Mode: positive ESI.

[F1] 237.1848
moz=99.074, intensity=9
moz=105.032, intensity=29, label=C7H5O+
moz=107.085, intensity=11, label=C8H11+
moz=108.090, intensity=10
moz=123.114, intensity=10
moz=127.109, intensity=51
moz=133.099, intensity=12, label=C10H13+
moz=137.091, intensity=9
moz=151.111, intensity=100, label=C10H15O+
moz=155.106, intensity=45, label=C9H15O2+
moz=163.072, intensity=81
moz=177.134, intensity=10
moz=201.168, intensity=16
moz=211.205, intensity=28
moz=214.139, intensity=11
moz=216.051, intensity=10
moz=219.173, intensity=25, label=C15H23O+
moz=237.182, intensity=46, label=precursor
Interpretation: Ion formula C15H25O2+; adduct and structure open. Observed at 3.8 min.

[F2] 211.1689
moz=83.048, intensity=15, label=C5H7O+
moz=105.028, intensity=11
moz=109.099, intensity=67
moz=110.101, intensity=12
moz=119.078, intensity=12
moz=121.099, intensity=18, label=C9H13+
moz=123.115, intensity=10, label=C9H15+
moz=133.096, intensity=15
moz=135.115, intensity=78, label=C10H15+
moz=137.090, intensity=15
moz=149.060, intensity=32
moz=151.110, intensity=10, label=C10H15O+
moz=151.148, intensity=23, label=C11H19+
moz=175.147, intensity=33, label=C13H19+
moz=178.061, intensity=23
moz=193.160, intensity=100, label=C13H21O+
moz=194.162, intensity=18
moz=211.169, intensity=43, label=precursor
Interpretation: Ion formula C13H23O2+; adduct and structure open. Possibly formed in the source. Observed at 2.8 min.

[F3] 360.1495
moz=85.024, intensity=38
moz=99.040, intensity=18
moz=101.021, intensity=9
moz=127.037, intensity=42, label=C6H7O3+
moz=145.048, intensity=100, label=C6H9O4+
moz=146.053, intensity=16
moz=163.063, intensity=64
moz=164.066, intensity=11
moz=191.035, intensity=17
moz=200.043, intensity=31
moz=214.039, intensity=10
moz=231.038, intensity=10
moz=248.958, intensity=11
moz=279.002, intensity=12
moz=281.072, intensity=24
moz=289.081, intensity=27
moz=315.048, intensity=9
moz=325.109, intensity=13, label=C12H21O10+
Interpretation: Ion formula C12H26NO11+; adduct and structure open. Observed at 0.3 min.

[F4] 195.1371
moz=81.066, intensity=23
moz=83.081, intensity=4
moz=91.050, intensity=8
moz=93.066, intensity=18
moz=95.047, intensity=5, label=C6H7O+
moz=95.082, intensity=19
moz=97.062, intensity=5
moz=107.084, intensity=13, label=C8H11+
moz=121.097, intensity=6
moz=131.083, intensity=4
moz=133.100, intensity=16, label=C10H13+
moz=135.044, intensity=5
moz=135.116, intensity=27, label=C10H15+
moz=149.130, intensity=34, label=C11H17+
moz=151.108, intensity=4
moz=159.115, intensity=12, label=C12H15+
moz=177.127, intensity=15, label=C12H17O+
moz=195.137, intensity=100, label=precursor
Interpretation: Ion formula C12H19O2+; adduct and structure open. Observed at 3.4 min.

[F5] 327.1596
moz=121.060, intensity=7
moz=131.046, intensity=5
moz=133.064, intensity=29, label=C9H9O+
moz=137.058, intensity=100, label=C8H9O2+
moz=145.063, intensity=7, label=C10H9O+
moz=149.059, intensity=4, label=C9H9O2+
moz=151.073, intensity=12, label=C9H11O2+
moz=157.062, intensity=5
moz=163.074, intensity=63, label=C10H11O2+
moz=164.078, intensity=8
moz=175.070, intensity=4
moz=189.088, intensity=9, label=C12H13O2+
moz=263.107, intensity=5, label=C18H15O2+
moz=295.132, intensity=33, label=C19H19O3+
moz=296.136, intensity=8
moz=325.159, intensity=12
moz=325.200, intensity=16
moz=327.160, intensity=87, label=precursor
Interpretation: Ion formula C20H23O4+; adduct and structure open. Possibly formed in the source. Observed at 2.7 min.

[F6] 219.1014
moz=81.068, intensity=3, label=C6H9+
moz=128.062, intensity=4
moz=129.066, intensity=6
moz=131.089, intensity=3
moz=141.065, intensity=5
moz=145.068, intensity=3
moz=157.063, intensity=7, label=C11H9O+
moz=159.078, intensity=8
moz=173.058, intensity=3, label=C11H9O2+
moz=174.065, intensity=8
moz=175.077, intensity=3
moz=187.073, intensity=5, label=C12H11O2+
moz=189.091, intensity=37, label=C12H13O2+
moz=191.103, intensity=5
moz=201.090, intensity=9, label=C13H13O2+
moz=202.096, intensity=3
moz=203.067, intensity=3, label=C12H11O3+
moz=219.102, intensity=100, label=precursor
Interpretation: Ion formula C13H15O3+; adduct and structure open. Observed at 2.5 min.

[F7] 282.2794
moz=83.081, intensity=8
moz=85.098, intensity=5
moz=97.099, intensity=4
moz=109.100, intensity=3, label=C8H13+
moz=111.078, intensity=3
moz=114.091, intensity=4, label=C6H12NO+
moz=125.094, intensity=2
moz=125.131, intensity=5, label=C9H17+
moz=128.101, intensity=4
moz=135.112, intensity=3
moz=139.108, intensity=4
moz=170.150, intensity=4
moz=184.168, intensity=3, label=C11H22NO+
moz=247.242, intensity=16, label=C18H31+
moz=248.243, intensity=2
moz=265.250, intensity=17, label=C18H33O+
moz=266.256, intensity=4
moz=282.280, intensity=100, label=precursor
Interpretation: [M+H]+ of FA 18:1 amide, C18H35NO. Observed at 5.2 min.

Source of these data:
Species: Homo sapiens
Mass spectrometer: maXis
Study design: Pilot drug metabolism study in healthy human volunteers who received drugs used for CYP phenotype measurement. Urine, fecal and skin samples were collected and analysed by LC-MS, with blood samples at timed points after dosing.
Clinical group: healthy
Material: skin
Study: DrugMetabolism
Tags: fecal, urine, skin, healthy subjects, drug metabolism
